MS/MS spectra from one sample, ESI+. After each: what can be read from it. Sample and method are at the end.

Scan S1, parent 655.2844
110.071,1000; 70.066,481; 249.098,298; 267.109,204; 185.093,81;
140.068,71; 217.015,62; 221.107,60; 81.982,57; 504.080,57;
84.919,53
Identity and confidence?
Fragments: 185.093 C8H13N2O3+, 110.071 C5H8N3+, 70.066 C4H8N+. Likely formula C30H38N8O9 ([M+H]+, ion C30H39N8O9+). RT = 2.6 min.
Possible structures for C30H38N8O9 [M+H]+ (probability): NC(Cc1cnc[nH]1)C(=O)NC(CCC(=O)O)C(=O)N1CCCC1C(=O)NC(CO)C(=O)NC(Cc1c[nH]c2ccccc12)C(=O)O (in silico), p=0.17; NC(CCC(=O)O)C(=O)NC(Cc1cnc[nH]1)C(=O)N1CCCC1C(=O)NC(CO)C(=O)NC(Cc1c[nH]c2ccccc12)C(=O)O (in silico), p=0.04; other, p=0.79

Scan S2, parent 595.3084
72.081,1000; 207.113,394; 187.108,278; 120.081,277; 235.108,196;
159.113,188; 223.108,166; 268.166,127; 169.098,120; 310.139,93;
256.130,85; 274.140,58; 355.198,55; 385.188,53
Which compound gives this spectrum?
Peaks explained: 207.113 C11H15N2O2+, 187.108 C8H15N2O3+, 72.081 C4H10N+. Likely formula C27H42N6O9 ([M+H]+, ion C27H43N6O9+). Likely class: Polypeptides. RT = 2.8 min

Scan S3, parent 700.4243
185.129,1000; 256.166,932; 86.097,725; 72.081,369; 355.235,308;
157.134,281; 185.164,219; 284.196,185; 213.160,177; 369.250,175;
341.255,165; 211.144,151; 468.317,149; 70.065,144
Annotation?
Main product ions: 256.166 C12H22N3O3+, 185.129 C9H17N2O2+, 86.097 C5H12N+. Likely formula C32H57N7O10 ([M+H]+, ion C32H58N7O10+). RT = 3.0 min

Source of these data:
Source: Mus musculus
Acquired on: Q Exactive
Material: ileum
Method: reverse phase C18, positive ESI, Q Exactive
Extract: methanol-water (1:1)
Data set: ABX 3D Mouse Plates 1-16
Repository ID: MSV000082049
